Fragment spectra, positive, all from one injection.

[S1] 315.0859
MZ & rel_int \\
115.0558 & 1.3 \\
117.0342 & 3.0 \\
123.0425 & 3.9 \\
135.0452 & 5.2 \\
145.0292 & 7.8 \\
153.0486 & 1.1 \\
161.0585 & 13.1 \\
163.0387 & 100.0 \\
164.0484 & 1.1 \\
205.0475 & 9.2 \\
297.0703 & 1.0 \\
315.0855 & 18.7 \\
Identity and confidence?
Likely formula C17H14O6 ([M+H]+, ion C17H15O6+). It comes off at 3.9 min.
Chance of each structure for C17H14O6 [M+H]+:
  3,4-Dihydroxycinnamoyl-(Z)-2-(3,4-dihydroxyphenyl)ethenol, O=C(C=Cc1ccc(O)c(O)c1)OC=Cc1ccc(O)c(O)c1 (7%)
  salvianolic acid F, O=C(O)C=Cc1ccc(O)c(O)c1C=Cc1ccc(O)c(O)c1 (4%)
  something else (89%)

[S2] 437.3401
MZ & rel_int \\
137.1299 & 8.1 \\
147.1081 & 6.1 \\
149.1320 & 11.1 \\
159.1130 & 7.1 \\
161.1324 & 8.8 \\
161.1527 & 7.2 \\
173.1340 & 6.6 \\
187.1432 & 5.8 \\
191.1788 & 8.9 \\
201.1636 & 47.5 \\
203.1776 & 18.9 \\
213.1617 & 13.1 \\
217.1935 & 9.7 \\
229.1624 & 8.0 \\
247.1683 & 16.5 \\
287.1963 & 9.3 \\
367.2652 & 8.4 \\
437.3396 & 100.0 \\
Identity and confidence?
Fragment formulas: 247.1683 C16H23O2+, 217.1935 C16H25+, 201.1636 C15H21+, 149.1320 C11H17+. Ion formula C30H45O2+; adduct and structure open. Likely class: Prenol lipids. It comes off at 6.9 min.

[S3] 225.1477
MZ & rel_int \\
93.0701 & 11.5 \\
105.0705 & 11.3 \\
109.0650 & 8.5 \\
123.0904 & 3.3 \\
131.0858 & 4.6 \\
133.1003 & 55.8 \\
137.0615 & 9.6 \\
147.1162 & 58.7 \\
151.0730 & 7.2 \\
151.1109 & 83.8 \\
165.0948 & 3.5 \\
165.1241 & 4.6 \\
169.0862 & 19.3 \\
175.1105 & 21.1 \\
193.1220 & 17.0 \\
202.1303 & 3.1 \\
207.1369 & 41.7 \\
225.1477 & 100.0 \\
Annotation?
Fragment formulas: 151.1109 C10H15O+, 147.1162 C11H15+. Likely formula C13H20O3 ([M+H]+, ion C13H21O3+). It comes off at 4.7 min.
Chance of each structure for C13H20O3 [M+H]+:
  Methyl jasmonate, CCC=CCC1C(=O)CCC1CC(=O)OC (43%)
  something else (57%)

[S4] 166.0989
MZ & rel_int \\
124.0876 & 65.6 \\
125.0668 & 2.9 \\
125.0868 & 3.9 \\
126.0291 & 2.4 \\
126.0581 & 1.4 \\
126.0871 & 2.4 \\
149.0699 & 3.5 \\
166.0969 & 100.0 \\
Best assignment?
Likely formula C8H11N3O ([M+H]+, ion C8H12N3O+). Likely class: Organonitrogen compounds. It comes off at 8.5 min.
Chance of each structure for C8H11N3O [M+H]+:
  N-(4,6-dimethylpyrimidin-2-yl)acetamide, CC(=O)Nc1nc(C)cc(C)n1 (5%)
  N-(2,5-dimethylpyrimidin-4-yl)acetamide, CC(=O)Nc1nc(C)ncc1C (in silico) (5%)
  something else (90%)

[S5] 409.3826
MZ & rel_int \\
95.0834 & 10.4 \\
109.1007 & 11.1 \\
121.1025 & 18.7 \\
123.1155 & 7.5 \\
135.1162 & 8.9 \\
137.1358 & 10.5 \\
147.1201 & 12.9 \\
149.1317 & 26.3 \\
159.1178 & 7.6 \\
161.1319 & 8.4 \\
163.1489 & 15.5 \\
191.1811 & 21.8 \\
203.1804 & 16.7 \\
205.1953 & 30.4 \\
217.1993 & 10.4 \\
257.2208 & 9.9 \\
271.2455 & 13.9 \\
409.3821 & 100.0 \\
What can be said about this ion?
Fragments: 205.1953 C15H25+, 203.1804 C15H23+, 163.1489 C12H19+, 149.1317 C11H17+. Ion formula C30H49+; adduct and structure open. It comes off at 7.8 min.

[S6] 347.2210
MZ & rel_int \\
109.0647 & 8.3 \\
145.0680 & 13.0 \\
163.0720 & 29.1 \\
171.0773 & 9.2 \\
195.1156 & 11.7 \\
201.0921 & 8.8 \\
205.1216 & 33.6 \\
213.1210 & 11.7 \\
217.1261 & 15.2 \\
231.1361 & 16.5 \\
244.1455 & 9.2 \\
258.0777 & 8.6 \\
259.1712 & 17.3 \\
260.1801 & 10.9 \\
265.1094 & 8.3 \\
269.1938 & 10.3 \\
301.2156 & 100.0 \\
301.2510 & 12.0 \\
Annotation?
Likely formula C21H30O4 ([M+H]+, ion C21H31O4+). Likely class: Prenol lipids. It comes off at 6.3 min.
Chance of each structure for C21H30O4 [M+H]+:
  COc1c(O)c(C(C)C)cc2c1C1(C(=O)O)CCCC(C)(C)C1CC2 (22%)
  12-Hydroxy-11-methoxy-8,11,13-abietatrien-20-oic acid, CCCc1cc2c(c(OC)c1O)C1(C(=O)O)CCCC(C)(C)C1CC2 (11%)
  COc1c(C(C)C)cc2c(c1O)C1(C(=O)O)CCCC(C)(C)C1CC2 (9%)
  something else (58%)

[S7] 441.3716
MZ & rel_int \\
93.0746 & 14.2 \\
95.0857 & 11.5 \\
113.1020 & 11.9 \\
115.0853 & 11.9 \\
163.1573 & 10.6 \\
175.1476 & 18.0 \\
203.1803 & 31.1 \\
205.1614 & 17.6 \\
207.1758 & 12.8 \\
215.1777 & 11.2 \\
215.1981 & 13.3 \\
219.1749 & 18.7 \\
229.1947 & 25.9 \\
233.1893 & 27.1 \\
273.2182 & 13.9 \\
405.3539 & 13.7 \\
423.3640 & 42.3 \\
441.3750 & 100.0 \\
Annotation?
Assigned ions: 423.3640 C30H47O+, 233.1893 C16H25O+, 229.1947 C17H25+, 203.1803 C15H23+. Ion formula C30H49O2+; adduct and structure open. It comes off at 6.3 min.

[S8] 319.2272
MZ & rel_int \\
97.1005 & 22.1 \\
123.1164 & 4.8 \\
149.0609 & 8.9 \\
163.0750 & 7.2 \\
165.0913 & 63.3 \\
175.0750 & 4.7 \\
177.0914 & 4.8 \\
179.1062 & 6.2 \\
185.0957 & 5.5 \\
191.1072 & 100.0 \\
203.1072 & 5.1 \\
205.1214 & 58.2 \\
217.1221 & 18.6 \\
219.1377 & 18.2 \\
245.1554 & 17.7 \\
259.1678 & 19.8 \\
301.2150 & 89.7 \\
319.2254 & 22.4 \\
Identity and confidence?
Fragments: 301.2150 C20H29O2+, 191.1072 C12H15O2+, 165.0913 C10H13O2+. Ion formula C20H31O3+; adduct and structure open. Likely class: Prenol lipids. It comes off at 6.5 min.

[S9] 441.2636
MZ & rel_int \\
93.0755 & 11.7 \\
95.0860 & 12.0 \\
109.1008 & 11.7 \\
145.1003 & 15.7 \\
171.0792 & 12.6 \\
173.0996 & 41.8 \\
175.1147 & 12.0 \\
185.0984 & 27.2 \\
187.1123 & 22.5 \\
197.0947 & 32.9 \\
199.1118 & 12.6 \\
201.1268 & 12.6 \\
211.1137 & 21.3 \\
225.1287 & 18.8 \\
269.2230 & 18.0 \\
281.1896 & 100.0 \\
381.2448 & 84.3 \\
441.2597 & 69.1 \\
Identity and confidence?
Ion formula C27H37O5+; adduct and structure open. It comes off at 6.2 min.

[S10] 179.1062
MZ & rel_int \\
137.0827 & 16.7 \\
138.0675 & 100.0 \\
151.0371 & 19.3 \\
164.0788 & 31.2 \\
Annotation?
Likely formula C11H14O2 ([M+H]+, ion C11H15O2+). It comes off at 4.7 min.
Chance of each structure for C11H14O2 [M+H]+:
  Methyl eugenol, C=CCc1ccc(OC)c(OC)c1 (33%)
  3-(3,5-dimethoxyphenyl)-1-propene, C=CCc1cc(OC)cc(OC)c1 (6%)
  something else (61%)

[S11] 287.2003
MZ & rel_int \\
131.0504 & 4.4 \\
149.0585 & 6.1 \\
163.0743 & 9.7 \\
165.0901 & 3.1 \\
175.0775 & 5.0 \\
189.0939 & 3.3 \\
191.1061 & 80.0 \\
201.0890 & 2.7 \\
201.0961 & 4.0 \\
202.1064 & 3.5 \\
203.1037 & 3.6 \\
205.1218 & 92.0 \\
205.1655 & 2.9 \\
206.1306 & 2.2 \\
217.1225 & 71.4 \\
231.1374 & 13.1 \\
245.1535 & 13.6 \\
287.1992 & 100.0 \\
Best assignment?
Fragment formulas: 245.1535 C16H21O2+, 217.1225 C14H17O2+, 205.1218 C13H17O2+, 191.1061 C12H15O2+. Ion formula C19H27O2+; adduct and structure open. Likely class: Prenol lipids. It comes off at 6.7 min.

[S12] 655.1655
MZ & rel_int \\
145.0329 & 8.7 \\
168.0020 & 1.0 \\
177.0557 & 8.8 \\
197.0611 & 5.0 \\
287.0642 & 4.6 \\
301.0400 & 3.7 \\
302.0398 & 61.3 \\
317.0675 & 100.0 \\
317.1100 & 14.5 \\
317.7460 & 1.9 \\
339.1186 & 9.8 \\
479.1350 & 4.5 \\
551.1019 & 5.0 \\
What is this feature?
Assigned ions: 551.1019 C24H23O15+, 479.1350 C26H23O9+, 339.1186 C27H15+, 317.0675 C16H13O7+, 177.0557 C10H9O3+. Likely formula C32H30O15 ([M+H]+, ion C32H31O15+). Likely class: Flavonoids. It comes off at 3.4 min.

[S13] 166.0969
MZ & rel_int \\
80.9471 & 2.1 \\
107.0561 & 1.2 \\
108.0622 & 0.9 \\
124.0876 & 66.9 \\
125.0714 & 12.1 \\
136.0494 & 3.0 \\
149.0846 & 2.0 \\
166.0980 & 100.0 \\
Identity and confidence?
Likely formula C8H11N3O ([M+H]+, ion C8H12N3O+). Likely class: Organonitrogen compounds. It comes off at 9.0 min.
Chance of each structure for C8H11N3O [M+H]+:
  N-(2,5-dimethylpyrimidin-4-yl)acetamide, CC(=O)Nc1nc(C)ncc1C (in silico) (8%)
  N-(2,6-dimethylpyrimidin-4-yl)acetamide, CC(=O)Nc1cc(C)nc(C)n1 (in silico) (6%)
  N-(4,6-dimethylpyrimidin-2-yl)acetamide, CC(=O)Nc1nc(C)cc(C)n1 (6%)
  something else (80%)

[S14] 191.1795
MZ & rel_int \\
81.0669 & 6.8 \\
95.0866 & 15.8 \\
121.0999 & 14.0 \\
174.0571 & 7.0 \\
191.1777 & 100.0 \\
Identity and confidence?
Main product ions: 121.0999 C9H13+, 95.0866 C7H11+. Ion formula C14H23+; adduct and structure open. It comes off at 6.7 min.

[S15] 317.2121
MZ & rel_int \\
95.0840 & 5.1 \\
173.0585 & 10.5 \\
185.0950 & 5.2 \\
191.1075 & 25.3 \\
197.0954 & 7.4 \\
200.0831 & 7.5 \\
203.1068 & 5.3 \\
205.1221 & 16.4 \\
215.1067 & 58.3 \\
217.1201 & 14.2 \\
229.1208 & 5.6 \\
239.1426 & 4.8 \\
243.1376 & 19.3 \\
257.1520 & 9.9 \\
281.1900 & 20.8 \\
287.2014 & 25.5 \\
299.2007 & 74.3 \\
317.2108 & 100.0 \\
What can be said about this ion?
Main product ions: 299.2007 C20H27O2+, 287.2014 C19H27O2+, 215.1067 C14H15O2+, 191.1075 C12H15O2+. Tentative composition C20H29O3+. It comes off at 5.8 min.

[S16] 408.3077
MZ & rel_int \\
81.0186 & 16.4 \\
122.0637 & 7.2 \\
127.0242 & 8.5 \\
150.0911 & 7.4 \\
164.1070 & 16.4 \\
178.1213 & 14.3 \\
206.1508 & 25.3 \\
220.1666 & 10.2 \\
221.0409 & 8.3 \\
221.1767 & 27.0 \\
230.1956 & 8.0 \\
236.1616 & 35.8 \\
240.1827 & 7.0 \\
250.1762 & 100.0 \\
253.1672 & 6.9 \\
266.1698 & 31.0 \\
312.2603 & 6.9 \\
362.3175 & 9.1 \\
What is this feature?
Not annotated. It comes off at 7.6 min.

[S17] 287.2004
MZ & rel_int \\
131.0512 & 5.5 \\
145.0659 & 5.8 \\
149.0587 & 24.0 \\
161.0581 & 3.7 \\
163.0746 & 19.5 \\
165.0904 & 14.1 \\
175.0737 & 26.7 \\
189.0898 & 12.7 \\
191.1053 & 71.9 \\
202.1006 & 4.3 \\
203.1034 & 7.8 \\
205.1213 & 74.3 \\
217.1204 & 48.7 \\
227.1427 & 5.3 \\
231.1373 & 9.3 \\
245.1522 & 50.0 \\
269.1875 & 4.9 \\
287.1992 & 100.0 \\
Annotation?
Main product ions: 245.1522 C16H21O2+, 205.1213 C13H17O2+, 191.1053 C12H15O2+, 149.0587 C9H9O2+. Ion formula C19H27O2+; adduct and structure open. Likely class: Prenol lipids. It comes off at 6.0 min.

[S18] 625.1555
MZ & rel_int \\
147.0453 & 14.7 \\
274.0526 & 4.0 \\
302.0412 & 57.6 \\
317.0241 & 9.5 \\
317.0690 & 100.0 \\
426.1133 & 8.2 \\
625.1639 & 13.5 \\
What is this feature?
Ion formula C31H29O14+; adduct and structure open. Likely class: Flavonoids. It comes off at 3.5 min.
Chance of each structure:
  Petunidin 3-(6''-p-coumarylglucoside), COc1cc(-c2[o+]c3cc(O)cc(O)c3cc2OC2OC(COC(=O)C=Cc3ccc(O)cc3)C(O)C(O)C2O)cc(O)c1O as [M]+ (11%)
  COc1c(OC2OC(COC(=O)C=Cc3ccc(O)cc3)C(O)C(O)C2O)cc2oc(-c3ccc(O)c(O)c3)cc(=O)c2c1O as [M+H]+ (in silico) (3%)
  something else (86%)

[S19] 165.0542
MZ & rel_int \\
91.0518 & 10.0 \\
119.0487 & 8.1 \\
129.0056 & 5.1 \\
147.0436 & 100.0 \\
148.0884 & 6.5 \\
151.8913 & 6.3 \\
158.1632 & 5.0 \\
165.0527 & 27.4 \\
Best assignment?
Ion formula C9H9O3+; adduct and structure open. It comes off at 4.4 min.

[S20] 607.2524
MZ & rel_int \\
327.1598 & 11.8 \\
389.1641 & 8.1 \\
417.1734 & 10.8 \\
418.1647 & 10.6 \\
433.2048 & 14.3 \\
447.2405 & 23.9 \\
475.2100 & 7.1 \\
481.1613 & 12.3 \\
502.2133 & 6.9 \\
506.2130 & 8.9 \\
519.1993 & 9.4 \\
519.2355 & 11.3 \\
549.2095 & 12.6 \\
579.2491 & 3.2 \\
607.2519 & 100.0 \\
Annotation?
Not annotated. It comes off at 6.9 min.

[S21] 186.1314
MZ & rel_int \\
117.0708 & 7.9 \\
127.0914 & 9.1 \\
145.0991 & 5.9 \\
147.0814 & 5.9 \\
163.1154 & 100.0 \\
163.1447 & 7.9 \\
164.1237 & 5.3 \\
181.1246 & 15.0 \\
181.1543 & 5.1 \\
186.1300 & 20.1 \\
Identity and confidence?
Not annotated. It comes off at 3.7 min.

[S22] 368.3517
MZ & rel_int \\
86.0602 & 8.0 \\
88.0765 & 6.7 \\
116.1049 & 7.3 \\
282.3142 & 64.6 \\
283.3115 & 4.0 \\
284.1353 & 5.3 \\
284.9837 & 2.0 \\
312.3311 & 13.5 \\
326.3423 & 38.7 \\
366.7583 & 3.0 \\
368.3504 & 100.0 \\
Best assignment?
Ion formula C23H46NO2+; adduct and structure open. It comes off at 8.9 min.

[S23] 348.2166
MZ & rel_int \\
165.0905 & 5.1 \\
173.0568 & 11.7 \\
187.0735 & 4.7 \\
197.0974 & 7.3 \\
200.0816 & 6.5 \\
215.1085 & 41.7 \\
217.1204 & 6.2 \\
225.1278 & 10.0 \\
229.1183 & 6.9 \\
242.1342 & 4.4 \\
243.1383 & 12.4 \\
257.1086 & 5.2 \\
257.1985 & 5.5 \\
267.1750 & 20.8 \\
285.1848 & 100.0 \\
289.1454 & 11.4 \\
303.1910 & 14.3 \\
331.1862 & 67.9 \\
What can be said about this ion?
Ion formula C20H30NO4+; adduct and structure open. Another ion of the same compound would help confirm this. It comes off at 5.6 min.

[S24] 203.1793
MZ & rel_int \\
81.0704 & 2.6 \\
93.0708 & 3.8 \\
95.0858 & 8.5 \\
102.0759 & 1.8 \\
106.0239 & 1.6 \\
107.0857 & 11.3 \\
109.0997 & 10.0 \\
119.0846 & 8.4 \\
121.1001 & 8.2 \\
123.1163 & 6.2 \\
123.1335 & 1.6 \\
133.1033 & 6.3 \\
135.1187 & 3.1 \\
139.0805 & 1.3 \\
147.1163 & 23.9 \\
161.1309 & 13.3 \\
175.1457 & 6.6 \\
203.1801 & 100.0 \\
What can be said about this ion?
Ion formula C15H23+; adduct and structure open. It comes off at 6.2 min.

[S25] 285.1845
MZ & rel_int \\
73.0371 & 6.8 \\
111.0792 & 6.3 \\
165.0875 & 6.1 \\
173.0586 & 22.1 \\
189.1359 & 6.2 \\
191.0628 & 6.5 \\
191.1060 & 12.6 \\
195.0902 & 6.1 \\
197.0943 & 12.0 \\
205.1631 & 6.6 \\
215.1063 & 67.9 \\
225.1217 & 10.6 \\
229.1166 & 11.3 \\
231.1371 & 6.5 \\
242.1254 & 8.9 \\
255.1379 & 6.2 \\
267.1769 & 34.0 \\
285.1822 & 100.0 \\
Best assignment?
Fragment formulas: 231.1371 C15H19O2+, 215.1063 C14H15O2+, 191.1060 C12H15O2+, 173.0586 C11H9O2+. Ion formula C19H25O2+; adduct and structure open. Possibly formed in the source. It comes off at 5.6 min.

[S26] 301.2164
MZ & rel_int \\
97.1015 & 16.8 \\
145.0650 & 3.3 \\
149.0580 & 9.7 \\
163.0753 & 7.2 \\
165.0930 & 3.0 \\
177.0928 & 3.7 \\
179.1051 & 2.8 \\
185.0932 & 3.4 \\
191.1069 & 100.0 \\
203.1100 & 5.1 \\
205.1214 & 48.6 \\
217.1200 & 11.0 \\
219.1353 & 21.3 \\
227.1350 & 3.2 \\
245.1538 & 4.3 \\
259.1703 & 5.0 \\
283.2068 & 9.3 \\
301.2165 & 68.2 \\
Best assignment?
Ion formula C20H29O2+; adduct and structure open. Likely class: Prenol lipids. It comes off at 6.6 min.
Chance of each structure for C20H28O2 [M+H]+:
  Sugiol, CC(C)c1cc2c(cc1O)C1(C)CCCC(C)(C)C1CC2=O (8%)
  CC(C)C1=CC2=C(C(=O)C1=O)C1(C)CCCC(C)(C)C1CC2 (4%)
  something else (88%)

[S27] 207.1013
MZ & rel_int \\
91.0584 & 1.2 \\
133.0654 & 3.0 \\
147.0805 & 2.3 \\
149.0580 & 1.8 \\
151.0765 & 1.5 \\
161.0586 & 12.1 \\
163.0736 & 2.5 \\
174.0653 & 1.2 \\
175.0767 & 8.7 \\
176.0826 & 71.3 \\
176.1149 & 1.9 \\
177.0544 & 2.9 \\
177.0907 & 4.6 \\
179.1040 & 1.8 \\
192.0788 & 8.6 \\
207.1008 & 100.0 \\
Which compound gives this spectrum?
Ion formula C12H15O3+; adduct and structure open. It comes off at 3.2 min.

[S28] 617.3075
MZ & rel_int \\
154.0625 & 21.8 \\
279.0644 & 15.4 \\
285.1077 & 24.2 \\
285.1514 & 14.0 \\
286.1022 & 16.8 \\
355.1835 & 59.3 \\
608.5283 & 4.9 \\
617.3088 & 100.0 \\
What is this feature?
No annotation. It comes off at 6.4 min.

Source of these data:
Species: Rosmarinus officinalis
MS platform: Maxis II qTOF
Setting: plant zone 1
Material: leaf
Method: Maxis II qTOF
Title: Rosmarinus officinalis - Rosemary plant - 3D molecular cartography
Repository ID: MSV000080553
